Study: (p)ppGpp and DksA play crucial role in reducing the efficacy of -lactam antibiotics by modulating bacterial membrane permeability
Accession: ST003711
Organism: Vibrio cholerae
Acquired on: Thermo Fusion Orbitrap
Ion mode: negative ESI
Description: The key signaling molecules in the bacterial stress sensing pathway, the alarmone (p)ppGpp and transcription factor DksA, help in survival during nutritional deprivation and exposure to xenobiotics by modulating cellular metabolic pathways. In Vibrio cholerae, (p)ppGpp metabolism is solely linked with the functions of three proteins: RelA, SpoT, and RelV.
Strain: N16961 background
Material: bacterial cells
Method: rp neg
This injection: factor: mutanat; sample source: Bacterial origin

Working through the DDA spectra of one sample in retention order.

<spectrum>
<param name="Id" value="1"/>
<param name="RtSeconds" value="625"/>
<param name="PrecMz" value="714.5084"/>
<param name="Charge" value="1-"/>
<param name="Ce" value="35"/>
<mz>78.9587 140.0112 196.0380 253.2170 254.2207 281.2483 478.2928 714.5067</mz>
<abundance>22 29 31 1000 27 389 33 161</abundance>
<ion>"" "" "" "C16H29O2-" "" "C18H33O2-" "" "C39H73NO8P- (precursor)"</ion>
</spectrum>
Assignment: phosphatidylethanolamine; PE 16:1_18:1; C39H74NO8P; [M-H]-.

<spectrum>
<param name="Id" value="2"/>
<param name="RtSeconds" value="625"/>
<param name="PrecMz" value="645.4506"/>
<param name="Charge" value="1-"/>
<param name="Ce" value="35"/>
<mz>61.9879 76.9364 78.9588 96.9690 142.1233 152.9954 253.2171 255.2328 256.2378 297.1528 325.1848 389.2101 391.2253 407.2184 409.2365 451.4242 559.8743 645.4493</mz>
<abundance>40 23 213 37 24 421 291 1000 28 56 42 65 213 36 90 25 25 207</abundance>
<ion>"" "" "O3P-" "" "" "C3H6O5P-" "C16H29O2-" "C16H31O2-" "" "" "" "C19H34O6P-" "C19H36O6P-" "" "C19H38O7P-" "" "" "C35H66O8P- (precursor)"</ion>
</spectrum>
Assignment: [M-H]- of PA 16:0_16:1, C35H67O8P (rule-based lipid annotation).

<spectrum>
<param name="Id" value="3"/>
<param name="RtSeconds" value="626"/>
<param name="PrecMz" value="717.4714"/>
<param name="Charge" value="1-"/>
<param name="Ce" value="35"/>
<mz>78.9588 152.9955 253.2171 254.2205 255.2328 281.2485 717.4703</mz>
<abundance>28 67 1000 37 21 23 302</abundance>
<ion>"" "C3H6O5P-" "C16H29O2-" "" "" "" "C38H70O10P- (precursor)"</ion>
</spectrum>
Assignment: phosphatidylglycerol (or its isomer BMP); PG 16:1_16:1; C38H71O10P; [M-H]-.

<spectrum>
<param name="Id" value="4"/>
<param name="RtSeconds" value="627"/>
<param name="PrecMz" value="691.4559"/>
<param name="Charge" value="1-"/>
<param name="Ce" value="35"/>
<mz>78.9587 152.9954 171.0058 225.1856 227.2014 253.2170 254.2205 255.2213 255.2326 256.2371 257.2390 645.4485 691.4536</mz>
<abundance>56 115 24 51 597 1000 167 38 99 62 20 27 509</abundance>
<ion>"O3P-" "C3H6O5P-" "" "C14H25O2-" "C14H27O2-" "C16H29O2-" "" "" "C16H31O2-" "" "" "" "C36H68O10P- (precursor)"</ion>
</spectrum>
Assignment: Lipid: PG 14:0_16:1 (C36H69O10P, [M-H]-).

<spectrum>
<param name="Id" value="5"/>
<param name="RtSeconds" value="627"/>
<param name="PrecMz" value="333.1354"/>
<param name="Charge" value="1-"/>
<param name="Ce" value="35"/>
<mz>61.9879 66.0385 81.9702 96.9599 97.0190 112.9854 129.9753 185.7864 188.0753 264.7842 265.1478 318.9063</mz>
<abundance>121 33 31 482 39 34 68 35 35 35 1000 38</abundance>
<ion>"" "" "" "HO4S-" "" "" "" "" "" "" "C12H25O4S- loss of CHNaO2" ""</ion>
</spectrum>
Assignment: Composition C13H26NaO6S-; not identified further. Likely class: Organic sulfuric acids and derivatives. Another ion of the same compound would help confirm this. (p = 0.97)

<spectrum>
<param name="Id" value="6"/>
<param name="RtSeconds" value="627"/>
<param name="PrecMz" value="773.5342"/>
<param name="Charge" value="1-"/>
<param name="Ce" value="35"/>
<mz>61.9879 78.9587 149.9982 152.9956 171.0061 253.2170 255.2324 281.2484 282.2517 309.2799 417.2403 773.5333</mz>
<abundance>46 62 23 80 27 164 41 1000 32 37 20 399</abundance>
<ion>"" "O3P-" "" "C3H6O5P-" "" "C16H29O2-" "C16H31O2-" "C18H33O2-" "" "" "" "C42H78O10P- (precursor)"</ion>
</spectrum>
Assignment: Lipid: PG 18:1_18:1 (C42H79O10P, [M-H]-).

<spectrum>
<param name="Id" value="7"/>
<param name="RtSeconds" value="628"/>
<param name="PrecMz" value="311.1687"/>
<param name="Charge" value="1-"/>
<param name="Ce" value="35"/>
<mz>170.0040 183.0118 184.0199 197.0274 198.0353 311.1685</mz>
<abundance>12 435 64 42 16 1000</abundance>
<ion>"" "C8H7O3S- loss of C9H20" "C8H8O3S-•" "C9H9O3S- loss of C8H18" "" "C17H27O3S- (precursor)"</ion>
</spectrum>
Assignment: Ion C17H27O3S-, likely [M-H]- of C17H28O3S; structure open. Likely class: Benzene and substituted derivatives. (p = 0.99).
Chance of each structure for C17H28O3S [M-H]-: 4-undecan-3-ylbenzenesulfonic acid, CCCCCCCCC(CC)c1ccc(S(=O)(=O)O)cc1 (0.13); 4-undecan-6-ylbenzenesulfonic acid, CCCCCC(CCCCC)c1ccc(S(=O)(=O)O)cc1 (0.11); C11-LAS, CCCCCCC(CCCC)c1ccc(S(=O)(=O)O)cc1 (0.07); 4-undecan-2-ylbenzenesulfonic acid, CCCCCCCCCC(C)c1ccc(S(=O)(=O)O)cc1 (0.07); other (0.62)

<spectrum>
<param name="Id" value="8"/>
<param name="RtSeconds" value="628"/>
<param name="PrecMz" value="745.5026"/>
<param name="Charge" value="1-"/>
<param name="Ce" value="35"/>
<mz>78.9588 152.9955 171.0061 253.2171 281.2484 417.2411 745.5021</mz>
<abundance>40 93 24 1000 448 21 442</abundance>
<ion>"" "C3H6O5P-" "" "C16H29O2-" "C18H33O2-" "" "C40H74O10P- (precursor)"</ion>
</spectrum>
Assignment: Lipid: PG 16:1_18:1 (C40H75O10P, [M-H]-). Double-bond positions are not determined.

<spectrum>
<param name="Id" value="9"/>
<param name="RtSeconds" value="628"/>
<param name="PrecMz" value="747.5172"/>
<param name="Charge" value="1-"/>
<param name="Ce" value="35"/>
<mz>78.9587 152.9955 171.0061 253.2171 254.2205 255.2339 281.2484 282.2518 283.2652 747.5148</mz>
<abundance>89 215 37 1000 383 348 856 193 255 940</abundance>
<ion>"O3P-" "C3H6O5P-" "" "C16H29O2-" "" "" "C18H33O2-" "" "" "C40H76O10P- (precursor)"</ion>
</spectrum>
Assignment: Lipid: PG 34:1 (C40H77O10P, [M-H]-).

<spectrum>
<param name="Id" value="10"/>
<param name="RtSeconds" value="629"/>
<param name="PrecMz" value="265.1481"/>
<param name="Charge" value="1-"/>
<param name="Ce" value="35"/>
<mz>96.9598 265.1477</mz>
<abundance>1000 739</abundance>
<ion>"HO4S- loss of C12H24" "C12H25O4S- (precursor)"</ion>
</spectrum>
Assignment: Dodecyl sulfate, CCCCCCCCCCCCOS(=O)(=O)O or a close isomer (C12H26O4S, [M-H]-). (p = 0.90).
Chance of each structure for C12H26O4S [M-H]-: Dodecyl sulfate, CCCCCCCCCCCCOS(=O)(=O)O (0.90); other (0.10)

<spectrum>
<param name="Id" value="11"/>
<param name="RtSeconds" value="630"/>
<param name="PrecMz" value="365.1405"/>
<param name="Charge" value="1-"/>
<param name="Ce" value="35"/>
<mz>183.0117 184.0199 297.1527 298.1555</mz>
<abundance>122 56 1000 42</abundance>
<ion>"C8H7O3S- loss of C9H19NaO2" "" "C16H25O3S- loss of CHNaO2" ""</ion>
</spectrum>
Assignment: Ion C17H26NaO5S-, likely [M-H+HCOONa]- of C16H26O3S; structure open. Likely class: Benzene and substituted derivatives. Another ion of the same compound would help confirm this. (p = 0.93)

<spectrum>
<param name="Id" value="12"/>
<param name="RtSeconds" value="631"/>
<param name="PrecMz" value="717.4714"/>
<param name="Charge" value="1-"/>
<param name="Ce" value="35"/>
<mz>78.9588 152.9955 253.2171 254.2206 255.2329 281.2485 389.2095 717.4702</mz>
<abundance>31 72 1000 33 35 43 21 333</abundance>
<ion>"" "C3H6O5P-" "C16H29O2-" "" "" "C18H33O2-" "" "C38H70O10P- (precursor)"</ion>
</spectrum>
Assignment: Lipid: PG 16:1_16:1 (C38H71O10P, [M-H]-). Chain lengths come from the fragments; sn-positions and double-bond positions are open.

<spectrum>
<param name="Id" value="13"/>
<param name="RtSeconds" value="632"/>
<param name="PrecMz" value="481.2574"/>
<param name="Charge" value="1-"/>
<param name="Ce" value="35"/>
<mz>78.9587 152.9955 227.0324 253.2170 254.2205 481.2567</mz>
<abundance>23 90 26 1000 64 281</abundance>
<ion>"" "C3H6O5P-" "" "C16H29O2-" "" "C22H42O9P- (precursor)"</ion>
</spectrum>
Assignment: lysophosphatidylglycerol; LPG 16:1; C22H43O9P; [M-H]-.

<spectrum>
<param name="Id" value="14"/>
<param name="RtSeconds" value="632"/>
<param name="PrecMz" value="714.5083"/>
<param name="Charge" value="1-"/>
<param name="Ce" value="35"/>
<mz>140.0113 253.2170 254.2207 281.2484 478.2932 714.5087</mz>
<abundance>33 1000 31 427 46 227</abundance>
<ion>"" "C16H29O2-" "" "C18H33O2-" "C23H45NO7P-" "C39H73NO8P- (precursor)"</ion>
</spectrum>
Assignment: phosphatidylethanolamine; PE 16:1_18:1; C39H74NO8P; [M-H]-. Double-bond positions are not determined.

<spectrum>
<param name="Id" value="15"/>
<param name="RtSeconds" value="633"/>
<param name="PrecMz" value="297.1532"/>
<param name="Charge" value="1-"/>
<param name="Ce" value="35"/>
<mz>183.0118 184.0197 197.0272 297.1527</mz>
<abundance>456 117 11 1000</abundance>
<ion>"C8H7O3S- loss of C8H18" "C8H8O3S-•" "" "C16H25O3S- (precursor)"</ion>
</spectrum>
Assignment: Composition C16H25O3S-; not identified further. (p = 1.00)

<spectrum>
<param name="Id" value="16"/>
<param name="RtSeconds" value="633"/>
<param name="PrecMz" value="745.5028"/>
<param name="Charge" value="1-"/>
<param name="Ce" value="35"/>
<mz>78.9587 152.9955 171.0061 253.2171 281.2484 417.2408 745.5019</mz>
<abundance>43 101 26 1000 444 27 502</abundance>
<ion>"O3P-" "C3H6O5P-" "" "C16H29O2-" "C18H33O2-" "" "C40H74O10P- (precursor)"</ion>
</spectrum>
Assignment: PG 16:1_18:1, C40H75O10P, [M-H]-; phosphatidylglycerol (or its isomer BMP) by its class-specific fragments.

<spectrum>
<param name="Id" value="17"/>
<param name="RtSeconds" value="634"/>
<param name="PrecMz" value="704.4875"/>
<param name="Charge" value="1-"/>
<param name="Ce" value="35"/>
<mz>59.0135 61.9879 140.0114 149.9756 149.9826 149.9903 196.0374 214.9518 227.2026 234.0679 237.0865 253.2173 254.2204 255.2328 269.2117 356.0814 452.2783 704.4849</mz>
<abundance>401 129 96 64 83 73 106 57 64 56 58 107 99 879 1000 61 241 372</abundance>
<ion>"C2H3O2-" "" "C2H7NO4P-" "" "" "" "C5H11NO5P-" "" "" "" "" "C16H29O2-" "" "C16H31O2-" "C16H29O3-" "" "C21H43NO7P-" "C37H71NO9P- (precursor)"</ion>
</spectrum>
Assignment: Composition C37H71NO9P-; not identified further. Likely class: Glycerophospholipids. (p = 0.99)

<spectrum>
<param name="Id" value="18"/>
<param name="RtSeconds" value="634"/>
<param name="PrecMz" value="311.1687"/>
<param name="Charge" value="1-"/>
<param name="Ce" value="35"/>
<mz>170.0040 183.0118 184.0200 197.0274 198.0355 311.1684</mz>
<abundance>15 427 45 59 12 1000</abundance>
<ion>"" "C8H7O3S- loss of C9H20" "C8H8O3S-•" "C9H9O3S- loss of C8H18" "" "C17H27O3S- (precursor)"</ion>
</spectrum>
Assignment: Composition C17H27O3S-; not identified further. Likely class: Benzene and substituted derivatives. (p = 1.00)

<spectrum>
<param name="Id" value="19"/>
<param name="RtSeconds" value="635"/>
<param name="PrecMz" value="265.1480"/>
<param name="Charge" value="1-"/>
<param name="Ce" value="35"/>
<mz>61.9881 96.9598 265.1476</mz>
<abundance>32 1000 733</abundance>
<ion>"" "HO4S- loss of C12H24" "C12H25O4S- (precursor)"</ion>
</spectrum>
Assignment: Dodecyl sulfate, CCCCCCCCCCCCOS(=O)(=O)O or a close isomer (C12H26O4S, [M-H]-). Likely class: Organic sulfuric acids and derivatives. (p = 0.91).
Chance of each structure for C12H26O4S [M-H]-: Dodecyl sulfate, CCCCCCCCCCCCOS(=O)(=O)O (0.91); other (0.09)

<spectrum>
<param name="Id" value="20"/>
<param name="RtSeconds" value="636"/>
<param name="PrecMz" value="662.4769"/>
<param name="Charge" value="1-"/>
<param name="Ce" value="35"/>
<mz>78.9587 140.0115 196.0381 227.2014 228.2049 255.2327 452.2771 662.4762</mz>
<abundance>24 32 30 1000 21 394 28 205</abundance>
<ion>"" "" "" "C14H27O2-" "" "C16H31O2-" "" "C35H69NO8P- (precursor)"</ion>
</spectrum>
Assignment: PE 14:0_16:0, C35H70NO8P, [M-H]-; phosphatidylethanolamine by its class-specific fragments. Branching and the place of the chain on the backbone are not determined.

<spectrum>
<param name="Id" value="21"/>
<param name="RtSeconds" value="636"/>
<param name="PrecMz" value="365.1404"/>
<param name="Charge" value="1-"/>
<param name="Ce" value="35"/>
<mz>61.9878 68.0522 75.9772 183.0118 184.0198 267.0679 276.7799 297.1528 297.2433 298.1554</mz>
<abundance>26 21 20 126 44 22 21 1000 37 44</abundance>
<ion>"" "" "" "C8H7O3S- loss of C9H19NaO2" "" "" "" "C16H25O3S- loss of CHNaO2" "" ""</ion>
</spectrum>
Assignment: Ion C17H26NaO5S-, likely [M-H+HCOONa]- of C16H26O3S; structure open. Likely class: Benzene and substituted derivatives. Another ion of the same compound would help confirm this. (p = 0.93)

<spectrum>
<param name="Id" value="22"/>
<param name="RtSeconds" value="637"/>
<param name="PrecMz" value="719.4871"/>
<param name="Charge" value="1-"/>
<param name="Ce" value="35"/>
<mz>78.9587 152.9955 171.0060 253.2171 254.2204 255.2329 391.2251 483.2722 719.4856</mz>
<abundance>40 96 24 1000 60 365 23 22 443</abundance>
<ion>"" "C3H6O5P-" "" "C16H29O2-" "" "C16H31O2-" "" "" "C38H72O10P- (precursor)"</ion>
</spectrum>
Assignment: [M-H]- of PG 16:0_16:1, C38H73O10P (rule-based lipid annotation).

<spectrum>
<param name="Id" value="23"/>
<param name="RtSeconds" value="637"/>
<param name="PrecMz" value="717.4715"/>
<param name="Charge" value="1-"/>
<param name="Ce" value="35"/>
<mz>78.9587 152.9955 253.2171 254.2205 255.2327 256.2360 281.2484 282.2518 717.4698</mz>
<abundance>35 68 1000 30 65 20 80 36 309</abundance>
<ion>"" "C3H6O5P-" "C16H29O2-" "" "C16H31O2-" "" "C18H33O2-" "" "C38H70O10P- (precursor)"</ion>
</spectrum>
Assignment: Lipid: PG 16:1_16:1 (C38H71O10P, [M-H]-).

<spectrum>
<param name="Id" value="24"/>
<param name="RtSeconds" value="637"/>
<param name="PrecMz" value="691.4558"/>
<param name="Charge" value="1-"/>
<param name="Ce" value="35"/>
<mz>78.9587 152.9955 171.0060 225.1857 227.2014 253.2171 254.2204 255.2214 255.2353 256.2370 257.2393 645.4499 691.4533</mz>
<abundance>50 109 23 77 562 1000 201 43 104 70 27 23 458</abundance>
<ion>"O3P-" "C3H6O5P-" "" "C14H25O2-" "C14H27O2-" "C16H29O2-" "" "" "" "" "" "" "C36H68O10P- (precursor)"</ion>
</spectrum>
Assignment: Head-group and chain ions give phosphatidylglycerol (or its isomer BMP): PG 14:0_16:1, C36H69O10P, [M-H]-.

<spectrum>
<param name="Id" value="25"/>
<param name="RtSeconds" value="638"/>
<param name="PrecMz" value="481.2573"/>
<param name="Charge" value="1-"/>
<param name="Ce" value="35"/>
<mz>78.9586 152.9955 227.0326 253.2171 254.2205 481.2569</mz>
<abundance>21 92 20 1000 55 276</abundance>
<ion>"" "C3H6O5P-" "" "C16H29O2-" "" "C22H42O9P- (precursor)"</ion>
</spectrum>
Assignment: Lipid: LPG 16:1 (C22H43O9P, [M-H]-).

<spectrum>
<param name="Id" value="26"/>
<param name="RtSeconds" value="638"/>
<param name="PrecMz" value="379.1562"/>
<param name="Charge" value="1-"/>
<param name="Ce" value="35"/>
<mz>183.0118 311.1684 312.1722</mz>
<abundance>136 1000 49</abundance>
<ion>"C8H7O3S- loss of C10H21NaO2" "C17H27O3S- loss of CHNaO2" ""</ion>
</spectrum>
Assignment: Ion C18H28NaO5S-, likely [M-H+HCOONa]- of C17H28O3S; structure open. Likely class: Benzene and substituted derivatives. Another ion of the same compound would help confirm this. (p = 0.93)

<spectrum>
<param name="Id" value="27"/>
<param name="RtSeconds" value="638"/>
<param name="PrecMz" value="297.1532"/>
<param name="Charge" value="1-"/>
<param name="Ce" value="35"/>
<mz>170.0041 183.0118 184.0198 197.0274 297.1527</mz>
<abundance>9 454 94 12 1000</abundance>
<ion>"" "C8H7O3S- loss of C8H18" "C8H8O3S-•" "" "C16H25O3S- (precursor)"</ion>
</spectrum>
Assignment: Composition C16H25O3S-; not identified further. Likely class: Benzene and substituted derivatives. (p = 1.00)

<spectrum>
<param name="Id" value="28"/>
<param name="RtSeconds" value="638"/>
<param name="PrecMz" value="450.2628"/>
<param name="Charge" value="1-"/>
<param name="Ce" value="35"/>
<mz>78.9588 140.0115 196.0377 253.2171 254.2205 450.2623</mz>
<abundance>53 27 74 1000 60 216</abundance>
<ion>"O3P-" "" "C5H11NO5P-" "C16H29O2- loss of C5H12NO5P" "" "C21H41NO7P- (precursor)"</ion>
</spectrum>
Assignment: Lipid: LPE 16:1 (C21H42NO7P, [M-H]-). Double-bond position and branching are not determined.

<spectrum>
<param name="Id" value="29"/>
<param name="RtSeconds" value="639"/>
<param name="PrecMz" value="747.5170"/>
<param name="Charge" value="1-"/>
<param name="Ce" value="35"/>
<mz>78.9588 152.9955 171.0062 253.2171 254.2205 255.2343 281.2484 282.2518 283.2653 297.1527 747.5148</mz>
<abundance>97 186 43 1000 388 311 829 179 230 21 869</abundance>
<ion>"O3P-" "C3H6O5P-" "C3H8O6P-" "C16H29O2-" "" "" "C18H33O2-" "" "" "" "C40H76O10P- (precursor)"</ion>
</spectrum>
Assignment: Lipid: PG 16:1_18:0 (C40H77O10P, [M-H]-). Chain lengths come from the fragments; sn-positions and double-bond positions are open.
